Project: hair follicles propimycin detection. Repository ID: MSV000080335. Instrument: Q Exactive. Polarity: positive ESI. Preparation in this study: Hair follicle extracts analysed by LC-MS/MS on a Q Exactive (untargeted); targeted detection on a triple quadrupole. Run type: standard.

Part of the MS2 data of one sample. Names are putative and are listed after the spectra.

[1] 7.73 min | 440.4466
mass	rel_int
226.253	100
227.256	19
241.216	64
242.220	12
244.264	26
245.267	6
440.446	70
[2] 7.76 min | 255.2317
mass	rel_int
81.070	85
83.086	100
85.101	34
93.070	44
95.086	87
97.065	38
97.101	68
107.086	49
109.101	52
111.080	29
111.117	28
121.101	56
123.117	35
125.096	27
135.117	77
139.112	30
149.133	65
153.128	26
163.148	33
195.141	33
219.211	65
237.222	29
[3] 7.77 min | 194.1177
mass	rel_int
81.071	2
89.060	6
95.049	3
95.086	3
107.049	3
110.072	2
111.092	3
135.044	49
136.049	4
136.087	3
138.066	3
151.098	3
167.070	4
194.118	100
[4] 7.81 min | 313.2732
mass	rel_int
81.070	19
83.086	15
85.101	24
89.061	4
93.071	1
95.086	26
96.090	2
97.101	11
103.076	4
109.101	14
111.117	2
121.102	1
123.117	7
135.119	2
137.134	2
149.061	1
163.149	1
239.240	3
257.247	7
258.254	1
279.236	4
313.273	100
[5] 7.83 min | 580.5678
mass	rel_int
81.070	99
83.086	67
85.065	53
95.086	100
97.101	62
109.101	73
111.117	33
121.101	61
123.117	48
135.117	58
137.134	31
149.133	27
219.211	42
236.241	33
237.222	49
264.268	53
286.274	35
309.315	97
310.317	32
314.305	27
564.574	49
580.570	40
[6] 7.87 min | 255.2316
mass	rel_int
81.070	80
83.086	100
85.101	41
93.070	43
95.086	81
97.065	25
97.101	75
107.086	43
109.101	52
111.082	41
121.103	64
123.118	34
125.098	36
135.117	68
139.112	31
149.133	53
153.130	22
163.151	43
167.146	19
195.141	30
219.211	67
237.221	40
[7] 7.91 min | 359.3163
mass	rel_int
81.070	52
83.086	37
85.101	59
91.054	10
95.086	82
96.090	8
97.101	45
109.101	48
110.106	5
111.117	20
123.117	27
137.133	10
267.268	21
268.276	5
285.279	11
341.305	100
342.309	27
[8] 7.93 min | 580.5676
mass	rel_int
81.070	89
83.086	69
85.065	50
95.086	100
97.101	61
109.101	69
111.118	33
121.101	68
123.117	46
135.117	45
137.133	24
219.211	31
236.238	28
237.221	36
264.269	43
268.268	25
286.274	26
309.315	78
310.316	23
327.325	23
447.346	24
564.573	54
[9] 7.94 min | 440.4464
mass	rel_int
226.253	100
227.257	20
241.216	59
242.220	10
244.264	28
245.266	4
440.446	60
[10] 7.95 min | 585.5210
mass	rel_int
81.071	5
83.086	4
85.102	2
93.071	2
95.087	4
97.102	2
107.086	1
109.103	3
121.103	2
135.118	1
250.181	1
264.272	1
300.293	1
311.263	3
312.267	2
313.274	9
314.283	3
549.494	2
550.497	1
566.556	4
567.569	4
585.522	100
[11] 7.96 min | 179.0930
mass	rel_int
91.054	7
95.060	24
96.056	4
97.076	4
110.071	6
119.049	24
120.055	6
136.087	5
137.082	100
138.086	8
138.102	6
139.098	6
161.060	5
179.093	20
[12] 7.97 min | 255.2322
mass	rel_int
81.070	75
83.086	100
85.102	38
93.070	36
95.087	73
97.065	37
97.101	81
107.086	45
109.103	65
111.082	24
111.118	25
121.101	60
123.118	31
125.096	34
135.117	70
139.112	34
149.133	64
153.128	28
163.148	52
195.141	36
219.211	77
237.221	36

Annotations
1 (440.4466): Ion C28H58NO2+, likely [M+H]+ of C28H57NO2; structure open. Class: Fatty Acyls.
Annotated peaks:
  226.253 C15H32N+
  241.216 C15H29O2+ loss of C13H29N
  244.264 C15H34NO+ loss of C13H24O
  440.446 C28H58NO2+ precursor
2 (255.2317): Ion formula C16H31O2+; adduct and structure open. Class: Fatty Acyls.
Annotated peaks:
  81.070 C6H9+ loss of C10H22O2
  83.086 C6H11+ loss of C10H20O2
  85.101 C6H13+ loss of C10H18O2
  93.070 C7H9+ loss of C9H22O2
  95.086 C7H11+ loss of C9H20O2
  97.065 C6H9O+ loss of C10H22O
  97.101 C7H13+ loss of C9H18O2
  107.086 C8H11+ loss of C8H20O2
  109.101 C8H13+ loss of C8H18O2
  111.080 C7H11O+ loss of C9H20O
  111.117 C8H15+ loss of C8H16O2
  125.096 C8H13O+ loss of C8H18O
  139.112 C9H15O+ loss of C7H16O
  153.128 C10H17O+ loss of C6H14O
  219.211 C16H27+ loss of 2 H2O
  237.222 C16H29O+ loss of H2O
3 (194.1177): Ion formula C11H16NO2+; adduct and structure open.
Annotated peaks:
  81.071 C6H9+ loss of C5H7NO2
  95.049 C6H7O+ loss of C5H9NO
  95.086 C7H11+ loss of C4H5NO2
  107.049 C7H7O+ loss of C4H9NO
  135.044 C8H7O2+ loss of C3H9N
  194.118 C11H16NO2+ precursor
4 (313.2732): Ion formula C19H37O3+; adduct and structure open.
Annotated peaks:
  81.070 C6H9+
  83.086 C6H11+
  85.101 C6H13+
  93.071 C7H9+
  95.086 C7H11+
  97.101 C7H13+
  103.076 C5H11O2+
  109.101 C8H13+
  111.117 C8H15+
  137.134 C10H17+ loss of C9H20O3
  257.247 C16H33O2+ loss of C3H4O
  313.273 C19H37O3+ precursor
5 (580.5678): ceramide; Cer 18:1;O2/19:0; C37H73NO3; [M+H]+.
Annotated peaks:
  81.070 C6H9+
  83.086 C6H11+
  85.065 C5H9O+
  95.086 C7H11+
  97.101 C7H13+
  109.101 C8H13+
  111.117 C8H15+
  219.211 C16H27+
  237.222 C16H29O+
  264.268 C18H34N+
  286.274 C17H36NO2+
  309.315 C21H41O+
  314.305 C19H40NO2+
  580.570 C37H74NO3+ precursor
6 (255.2316): Ion formula C16H31O2+; adduct and structure open. Class: Fatty Acyls.
Annotated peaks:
  81.070 C6H9+ loss of C10H22O2
  83.086 C6H11+ loss of C10H20O2
  85.101 C6H13+ loss of C10H18O2
  93.070 C7H9+ loss of C9H22O2
  95.086 C7H11+ loss of C9H20O2
  97.065 C6H9O+ loss of C10H22O
  97.101 C7H13+ loss of C9H18O2
  107.086 C8H11+ loss of C8H20O2
  109.101 C8H13+ loss of C8H18O2
  139.112 C9H15O+ loss of C7H16O
  219.211 C16H27+ loss of 2 H2O
  237.221 C16H29O+ loss of H2O
7 (359.3163): C21H42O4, [M+H]+: MG 18:0 or an isomer (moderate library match). Class: monoacylglycerol.
Annotated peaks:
  81.070 C6H9+
  83.086 C6H11+
  85.101 C6H13+
  95.086 C7H11+
  97.101 C7H13+
  109.101 C8H13+
  111.117 C8H15+
  137.133 C10H17+
  267.268 C18H35O+ loss of C3H8O3
  285.279 C18H37O2+ loss of C3H6O2
  341.305 C21H41O3+ loss of H2O
8 (580.5676): Level 3: Cer 37:1;O2 | C37H73NO3 | [M+H]+. Sum composition; the individual chains are not resolved.
Annotated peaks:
  81.070 C6H9+
  83.086 C6H11+
  85.065 C5H9O+
  95.086 C7H11+
  97.101 C7H13+
  109.101 C8H13+
  137.133 C10H17+
  219.211 C16H27+
  236.238 C16H30N+
  237.221 C16H29O+
  264.269 C18H34N+
  286.274 C17H36NO2+
  309.315 C21H41O+
  327.325 C21H43O2+
9 (440.4464): Ion C28H58NO2+, likely [M+H]+ of C28H57NO2; structure open. Class: Fatty Acyls.
Annotated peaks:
  226.253 C15H32N+
  241.216 C15H29O2+ loss of C13H29N
  244.264 C15H34NO+ loss of C13H24O
  440.446 C28H58NO2+ precursor
10 (585.5210): Unknown.
11 (179.0930): Ion formula C8H11N4O+; adduct and structure open.
Annotated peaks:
  95.060 C5H7N2+ loss of C3H4N2O
  96.056 C4H6N3+ loss of C4H5NO
  97.076 C5H9N2+ loss of C3H2N2O
  110.071 C5H8N3+ loss of C3H3NO
  136.087 C7H10N3+ loss of HNCO
  137.082 C6H9N4+ loss of C2H2O
  179.093 C8H11N4O+ precursor
12 (255.2322): Ion formula C16H31O2+; adduct and structure open. Class: Fatty Acyls.
Annotated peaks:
  81.070 C6H9+ loss of C10H22O2
  83.086 C6H11+ loss of C10H20O2
  85.102 C6H13+ loss of C10H18O2
  93.070 C7H9+ loss of C9H22O2
  95.087 C7H11+ loss of C9H20O2
  97.065 C6H9O+ loss of C10H22O
  97.101 C7H13+ loss of C9H18O2
  107.086 C8H11+ loss of C8H20O2
  125.096 C8H13O+ loss of C8H18O
  139.112 C9H15O+ loss of C7H16O
  153.128 C10H17O+ loss of C6H14O
  219.211 C16H27+ loss of 2 H2O
  237.221 C16H29O+ loss of H2O
